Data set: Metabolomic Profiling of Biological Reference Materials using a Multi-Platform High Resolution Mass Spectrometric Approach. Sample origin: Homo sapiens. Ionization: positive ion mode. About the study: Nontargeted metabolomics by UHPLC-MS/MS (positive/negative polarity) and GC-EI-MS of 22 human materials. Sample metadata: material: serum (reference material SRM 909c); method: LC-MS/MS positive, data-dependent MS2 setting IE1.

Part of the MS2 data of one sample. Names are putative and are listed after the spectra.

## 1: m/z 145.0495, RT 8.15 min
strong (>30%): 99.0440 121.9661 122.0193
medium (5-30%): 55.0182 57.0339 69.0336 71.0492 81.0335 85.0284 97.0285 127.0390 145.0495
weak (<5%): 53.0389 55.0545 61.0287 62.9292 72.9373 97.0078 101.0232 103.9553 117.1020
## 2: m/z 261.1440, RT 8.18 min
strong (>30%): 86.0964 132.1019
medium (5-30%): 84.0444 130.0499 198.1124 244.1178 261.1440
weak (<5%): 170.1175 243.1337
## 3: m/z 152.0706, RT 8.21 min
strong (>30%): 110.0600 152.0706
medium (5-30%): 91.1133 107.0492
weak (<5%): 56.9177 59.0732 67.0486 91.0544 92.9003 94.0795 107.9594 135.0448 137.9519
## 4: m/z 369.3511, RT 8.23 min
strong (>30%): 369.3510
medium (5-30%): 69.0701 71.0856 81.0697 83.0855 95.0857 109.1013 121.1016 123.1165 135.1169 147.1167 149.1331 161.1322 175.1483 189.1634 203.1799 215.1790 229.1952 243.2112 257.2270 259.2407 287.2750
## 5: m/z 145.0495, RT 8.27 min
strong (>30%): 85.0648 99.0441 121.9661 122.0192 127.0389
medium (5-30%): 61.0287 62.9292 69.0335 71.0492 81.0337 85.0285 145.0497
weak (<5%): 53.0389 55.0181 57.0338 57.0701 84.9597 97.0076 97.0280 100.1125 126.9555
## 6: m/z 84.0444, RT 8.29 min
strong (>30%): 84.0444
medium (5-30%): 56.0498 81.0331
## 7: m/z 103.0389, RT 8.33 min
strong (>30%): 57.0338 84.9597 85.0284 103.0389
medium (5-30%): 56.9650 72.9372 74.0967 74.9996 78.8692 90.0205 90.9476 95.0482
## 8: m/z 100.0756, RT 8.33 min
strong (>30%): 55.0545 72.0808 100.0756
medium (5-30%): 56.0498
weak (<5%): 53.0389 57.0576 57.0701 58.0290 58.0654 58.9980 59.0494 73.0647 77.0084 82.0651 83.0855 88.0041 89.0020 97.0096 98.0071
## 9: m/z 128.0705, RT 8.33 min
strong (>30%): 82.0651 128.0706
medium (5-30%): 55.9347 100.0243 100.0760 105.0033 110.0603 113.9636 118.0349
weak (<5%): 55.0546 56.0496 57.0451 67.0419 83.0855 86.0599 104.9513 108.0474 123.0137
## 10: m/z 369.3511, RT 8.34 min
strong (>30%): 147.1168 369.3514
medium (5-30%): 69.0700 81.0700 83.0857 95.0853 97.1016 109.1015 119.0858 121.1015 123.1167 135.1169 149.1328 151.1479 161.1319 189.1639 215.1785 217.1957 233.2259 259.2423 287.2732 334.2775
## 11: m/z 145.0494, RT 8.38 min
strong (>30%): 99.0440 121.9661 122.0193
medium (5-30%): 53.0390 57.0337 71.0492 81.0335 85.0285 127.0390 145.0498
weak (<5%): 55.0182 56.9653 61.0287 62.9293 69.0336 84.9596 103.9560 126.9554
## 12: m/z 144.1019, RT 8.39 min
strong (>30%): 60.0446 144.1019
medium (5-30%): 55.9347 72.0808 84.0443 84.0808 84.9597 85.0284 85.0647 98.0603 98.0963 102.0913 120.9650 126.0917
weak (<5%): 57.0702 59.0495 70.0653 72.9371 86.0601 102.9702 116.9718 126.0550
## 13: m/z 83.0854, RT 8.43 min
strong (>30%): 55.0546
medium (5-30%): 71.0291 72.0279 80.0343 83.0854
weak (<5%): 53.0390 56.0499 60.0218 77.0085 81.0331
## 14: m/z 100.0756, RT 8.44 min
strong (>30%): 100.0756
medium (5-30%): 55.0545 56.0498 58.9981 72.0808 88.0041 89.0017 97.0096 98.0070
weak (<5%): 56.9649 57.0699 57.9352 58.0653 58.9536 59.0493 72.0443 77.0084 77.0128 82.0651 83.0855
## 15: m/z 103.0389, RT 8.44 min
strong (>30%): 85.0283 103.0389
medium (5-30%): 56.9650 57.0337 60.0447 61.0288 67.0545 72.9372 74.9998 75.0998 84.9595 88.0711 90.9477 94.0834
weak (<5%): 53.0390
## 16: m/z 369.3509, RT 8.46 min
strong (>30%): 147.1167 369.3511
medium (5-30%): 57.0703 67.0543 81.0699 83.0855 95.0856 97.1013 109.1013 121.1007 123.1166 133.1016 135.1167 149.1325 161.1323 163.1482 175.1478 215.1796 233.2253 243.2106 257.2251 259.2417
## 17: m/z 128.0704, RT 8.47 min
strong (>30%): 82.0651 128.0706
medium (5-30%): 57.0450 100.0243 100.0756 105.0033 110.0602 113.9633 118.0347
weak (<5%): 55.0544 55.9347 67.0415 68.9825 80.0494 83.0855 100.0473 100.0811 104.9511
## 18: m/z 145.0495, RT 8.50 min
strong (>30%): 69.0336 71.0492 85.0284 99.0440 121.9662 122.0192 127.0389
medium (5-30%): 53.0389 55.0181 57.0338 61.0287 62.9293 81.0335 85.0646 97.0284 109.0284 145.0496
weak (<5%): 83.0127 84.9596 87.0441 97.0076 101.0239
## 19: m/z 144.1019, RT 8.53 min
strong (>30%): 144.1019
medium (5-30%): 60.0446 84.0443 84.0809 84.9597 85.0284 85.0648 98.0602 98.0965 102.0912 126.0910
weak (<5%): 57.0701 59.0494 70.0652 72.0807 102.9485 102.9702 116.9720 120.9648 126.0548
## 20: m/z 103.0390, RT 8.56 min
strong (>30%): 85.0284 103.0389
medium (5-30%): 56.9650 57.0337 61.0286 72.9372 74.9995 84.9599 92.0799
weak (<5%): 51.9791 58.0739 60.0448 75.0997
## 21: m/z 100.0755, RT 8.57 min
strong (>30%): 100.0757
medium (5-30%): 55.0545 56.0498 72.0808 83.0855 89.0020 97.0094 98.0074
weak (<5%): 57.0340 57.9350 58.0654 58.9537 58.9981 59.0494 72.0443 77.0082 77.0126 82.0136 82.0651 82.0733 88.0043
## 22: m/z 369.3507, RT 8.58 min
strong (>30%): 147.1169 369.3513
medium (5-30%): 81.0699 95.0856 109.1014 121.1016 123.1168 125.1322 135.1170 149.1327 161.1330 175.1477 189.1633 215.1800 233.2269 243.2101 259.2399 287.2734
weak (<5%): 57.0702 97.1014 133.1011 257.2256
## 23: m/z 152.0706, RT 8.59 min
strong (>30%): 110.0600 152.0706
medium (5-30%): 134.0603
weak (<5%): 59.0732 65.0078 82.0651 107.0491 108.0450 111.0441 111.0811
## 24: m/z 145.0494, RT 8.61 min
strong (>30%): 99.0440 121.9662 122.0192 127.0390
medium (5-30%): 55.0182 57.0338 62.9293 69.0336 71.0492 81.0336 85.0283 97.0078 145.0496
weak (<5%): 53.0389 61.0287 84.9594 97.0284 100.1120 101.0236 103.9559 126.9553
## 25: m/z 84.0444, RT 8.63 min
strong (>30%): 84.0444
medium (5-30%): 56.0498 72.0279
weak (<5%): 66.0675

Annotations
1 (145.0495): Ion formula C6H9O4+; adduct and structure open.
Peak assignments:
  53.0389 = C4H5+
  55.0182 = C3H3O+
  55.0545 = C4H7+
  57.0339 = C3H5O+
  69.0336 = C4H5O+
  71.0492 = C4H7O+
  81.0335 = C5H5O+
  85.0284 = C4H5O2+
  97.0285 = C5H5O2+
  99.0440 = C5H7O2+
  127.0390 = C6H7O3+
  145.0495 = C6H9O4+ (precursor)
2 (261.1440): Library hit: gamma-Glutamylleucine; C11H20N2O5; [M+H]+; CC(C)CC(NC(=O)CCC(N)C(=O)O)C(=O)O. Regioisomers cannot be ruled out by MS2. Compound class: Organic acids and derivatives > Carboxylic acids and derivatives.
Peak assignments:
  84.0444 = C4H6NO+
  86.0964 = C5H12N+
  130.0499 = C5H8NO3+
  132.1019 = C6H14NO2+
  170.1175 = C9H16NO2+
  198.1124 = C10H16NO3+
  243.1337 = C11H19N2O4+
  244.1178 = C11H18NO5+
  261.1440 = C11H21N2O5+ (precursor)
3 (152.0706): C8H10NO2+; most likely C8H9NO2 as [M+H]+. No structure assigned.
Chance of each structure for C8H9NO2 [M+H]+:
  Acetaminophen, CC(=O)Nc1ccc(O)cc1, p=0.13
  not listed, p=0.87
Peak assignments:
  91.0544 = C7H7+
  107.0492 = C7H7O+
  110.0600 = C6H8NO+
  135.0448 = C8H7O2+
  152.0706 = C8H10NO2+ (precursor)
4 (369.3511): Ion formula C27H45+; adduct and structure open. Class: Steroids and steroid derivatives.
Peak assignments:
  69.0701 = C5H9+
  71.0856 = C5H11+
  81.0697 = C6H9+
  83.0855 = C6H11+
  95.0857 = C7H11+
  109.1013 = C8H13+
  121.1016 = C9H13+
  123.1165 = C9H15+
  135.1169 = C10H15+
  147.1167 = C11H15+
  149.1331 = C11H17+
  161.1322 = C12H17+
  175.1483 = C13H19+
  189.1634 = C14H21+
  203.1799 = C15H23+
  215.1790 = C16H23+
  229.1952 = C17H25+
  243.2112 = C18H27+
  257.2270 = C19H29+
  369.3510 = C27H45+ (precursor)
5 (145.0495): Ion formula C6H9O4+; adduct and structure open.
Peak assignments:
  53.0389 = C4H5+
  55.0181 = C3H3O+
  57.0338 = C3H5O+
  61.0287 = C2H5O2+
  69.0335 = C4H5O+
  71.0492 = C4H7O+
  81.0337 = C5H5O+
  85.0285 = C4H5O2+
  99.0441 = C5H7O2+
  127.0389 = C6H7O3+
  145.0497 = C6H9O4+ (precursor)
6 (84.0444): Ion formula C4H6NO+; adduct and structure open. Possibly formed in the source.
Peak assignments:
  56.0498 = C3H6N+
  84.0444 = C4H6NO+ (precursor)
7 (103.0389): C4H7O3+; most likely C4H6O3 as [M+H]+. No structure assigned.
Chance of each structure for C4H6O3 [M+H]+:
  Acetoacetic acid, CC(=O)CC(=O)O, p=0.09
  O=C1CC(O)CO1, p=0.06
  3,4-dihydroxybut-3-en-2-one, CC(=O)C(O)=CO, p=0.05
  not listed, p=0.80
Peak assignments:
  57.0338 = C3H5O+
  85.0284 = C4H5O2+
  103.0389 = C4H7O3+ (precursor)
8 (100.0756): Ion formula C5H10NO+; adduct and structure open.
Peak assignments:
  55.0545 = C4H7+
  56.0498 = C3H6N+
  72.0808 = C4H10N+
  100.0756 = C5H10NO+ (precursor)
9 (128.0705): Ion formula C6H10NO2+; adduct and structure open. Class: Carboxylic acids and derivatives.
Peak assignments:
  55.0546 = C4H7+
  56.0496 = C3H6N+
  82.0651 = C5H8N+
  86.0599 = C4H8NO+
  100.0760 = C5H10NO+
  110.0603 = C6H8NO+
  128.0706 = C6H10NO2+ (precursor)
10 (369.3511): Ion formula C27H45+; adduct and structure open. Class: Steroids and steroid derivatives.
Peak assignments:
  69.0700 = C5H9+
  81.0700 = C6H9+
  83.0857 = C6H11+
  95.0853 = C7H11+
  97.1016 = C7H13+
  109.1015 = C8H13+
  119.0858 = C9H11+
  121.1015 = C9H13+
  123.1167 = C9H15+
  135.1169 = C10H15+
  147.1168 = C11H15+
  149.1328 = C11H17+
  151.1479 = C11H19+
  161.1319 = C12H17+
  189.1639 = C14H21+
  215.1785 = C16H23+
  217.1957 = C16H25+
  233.2259 = C17H29+
  259.2423 = C19H31+
  287.2732 = C21H35+
  369.3514 = C27H45+ (precursor)
11 (145.0494): Ion formula C6H9O4+; adduct and structure open.
Peak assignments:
  53.0390 = C4H5+
  57.0337 = C3H5O+
  71.0492 = C4H7O+
  81.0335 = C5H5O+
  85.0285 = C4H5O2+
  99.0440 = C5H7O2+
  127.0390 = C6H7O3+
  145.0498 = C6H9O4+ (precursor)
12 (144.1019): Ion formula C7H14NO2+; adduct and structure open.
Peak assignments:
  57.0702 = C4H9+
  59.0495 = C3H7O+
  60.0446 = C2H6NO+
  70.0653 = C4H8N+
  72.0808 = C4H10N+
  84.0443 = C4H6NO+
  84.0808 = C5H10N+
  85.0284 = C4H5O2+
  85.0647 = C5H9O+
  86.0601 = C4H8NO+
  98.0603 = C5H8NO+
  98.0963 = C6H12N+
  102.0913 = C5H12NO+
  126.0917 = C7H12NO+
  144.1019 = C7H14NO2+ (precursor)
13 (83.0854): Ion formula C6H11+; adduct and structure open.
Chance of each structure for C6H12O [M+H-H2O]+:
  3-Hexen-1-ol, CCC=CCCO, p=0.20
  1-hexen-3-ol, C=CC(O)CCC, p=0.08
  Cyclohexanol, OC1CCCCC1, p=0.06
  not listed, p=0.66
Peak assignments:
  53.0390 = C4H5+
  55.0546 = C4H7+
  83.0854 = C6H11+ (precursor)
14 (100.0756): Ion formula C5H10NO+; adduct and structure open.
Peak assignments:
  55.0545 = C4H7+
  56.0498 = C3H6N+
  57.0699 = C4H9+
  58.0653 = C3H8N+
  59.0493 = C3H7O+
  72.0443 = C3H6NO+
  72.0808 = C4H10N+
  82.0651 = C5H8N+
  100.0756 = C5H10NO+ (precursor)
15 (103.0389): C4H7O3+; most likely C4H6O3 as [M+H]+. No structure assigned.
Chance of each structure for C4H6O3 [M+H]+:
  Acetoacetic acid, CC(=O)CC(=O)O, p=0.09
  O=C1CC(O)CO1, p=0.06
  3,4-dihydroxybut-3-en-2-one, CC(=O)C(O)=CO, p=0.05
  not listed, p=0.80
Peak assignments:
  57.0337 = C3H5O+
  61.0288 = C2H5O2+
  85.0283 = C4H5O2+
  103.0389 = C4H7O3+ (precursor)
16 (369.3509): Ion formula C27H45+; adduct and structure open. Class: Steroids and steroid derivatives.
Peak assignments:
  57.0703 = C4H9+
  67.0543 = C5H7+
  81.0699 = C6H9+
  83.0855 = C6H11+
  95.0856 = C7H11+
  97.1013 = C7H13+
  109.1013 = C8H13+
  121.1007 = C9H13+
  123.1166 = C9H15+
  133.1016 = C10H13+
  135.1167 = C10H15+
  147.1167 = C11H15+
  149.1325 = C11H17+
  161.1323 = C12H17+
  163.1482 = C12H19+
  175.1478 = C13H19+
  215.1796 = C16H23+
  243.2106 = C18H27+
  259.2417 = C19H31+
  369.3511 = C27H45+ (precursor)
17 (128.0704): Ion formula C6H10NO2+; adduct and structure open. Class: Carboxylic acids and derivatives.
Peak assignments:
  55.0544 = C4H7+
  80.0494 = C5H6N+
  82.0651 = C5H8N+
  100.0756 = C5H10NO+
  110.0602 = C6H8NO+
  128.0706 = C6H10NO2+ (precursor)
18 (145.0495): Ion formula C6H9O4+; adduct and structure open.
Peak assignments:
  53.0389 = C4H5+
  55.0181 = C3H3O+
  57.0338 = C3H5O+
  61.0287 = C2H5O2+
  69.0336 = C4H5O+
  71.0492 = C4H7O+
  81.0335 = C5H5O+
  85.0284 = C4H5O2+
  97.0284 = C5H5O2+
  99.0440 = C5H7O2+
  109.0284 = C6H5O2+
  127.0389 = C6H7O3+
  145.0496 = C6H9O4+ (precursor)
19 (144.1019): Ion formula C7H14NO2+; adduct and structure open.
Peak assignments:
  57.0701 = C4H9+
  59.0494 = C3H7O+
  60.0446 = C2H6NO+
  70.0652 = C4H8N+
  72.0807 = C4H10N+
  84.0443 = C4H6NO+
  84.0809 = C5H10N+
  85.0284 = C4H5O2+
  85.0648 = C5H9O+
  98.0602 = C5H8NO+
  98.0965 = C6H12N+
  102.0912 = C5H12NO+
  126.0910 = C7H12NO+
  144.1019 = C7H14NO2+ (precursor)
20 (103.0390): C4H7O3+; most likely C4H6O3 as [M+H]+. No structure assigned.
Chance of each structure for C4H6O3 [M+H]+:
  Acetoacetic acid, CC(=O)CC(=O)O, p=0.09
  O=C1CC(O)CO1, p=0.06
  3,4-dihydroxybut-3-en-2-one, CC(=O)C(O)=CO, p=0.05
  not listed, p=0.80
Peak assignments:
  57.0337 = C3H5O+
  61.0286 = C2H5O2+
  85.0284 = C4H5O2+
  103.0389 = C4H7O3+ (precursor)
21 (100.0755): Ion formula C5H10NO+; adduct and structure open. Possibly formed in the source.
Peak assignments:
  55.0545 = C4H7+
  56.0498 = C3H6N+
  57.0340 = C3H5O+
  58.0654 = C3H8N+
  59.0494 = C3H7O+
  72.0443 = C3H6NO+
  72.0808 = C4H10N+
  82.0651 = C5H8N+
  100.0757 = C5H10NO+ (precursor)
22 (369.3507): Ion formula C27H45+; adduct and structure open. Class: Steroids and steroid derivatives.
Peak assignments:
  57.0702 = C4H9+
  81.0699 = C6H9+
  95.0856 = C7H11+
  97.1014 = C7H13+
  109.1014 = C8H13+
  121.1016 = C9H13+
  123.1168 = C9H15+
  125.1322 = C9H17+
  133.1011 = C10H13+
  135.1170 = C10H15+
  147.1169 = C11H15+
  149.1327 = C11H17+
  161.1330 = C12H17+
  175.1477 = C13H19+
  189.1633 = C14H21+
  215.1800 = C16H23+
  233.2269 = C17H29+
  243.2101 = C18H27+
  257.2256 = C19H29+
  287.2734 = C21H35+
  369.3513 = C27H45+ (precursor)
23 (152.0706): Ion formula C8H10NO2+; adduct and structure open.
Peak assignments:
  107.0491 = C7H7O+
  110.0600 = C6H8NO+
  134.0603 = C8H8NO+
  152.0706 = C8H10NO2+ (precursor)
24 (145.0494): Ion formula C6H9O4+; adduct and structure open.
Peak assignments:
  55.0182 = C3H3O+
  57.0338 = C3H5O+
  69.0336 = C4H5O+
  71.0492 = C4H7O+
  81.0336 = C5H5O+
  85.0283 = C4H5O2+
  99.0440 = C5H7O2+
  127.0390 = C6H7O3+
  145.0496 = C6H9O4+ (precursor)
25 (84.0444): C4H6NO+; most likely C4H5NO as [M+H]+. No structure assigned.
Peak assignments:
  56.0498 = C3H6N+
  84.0444 = C4H6NO+ (precursor)
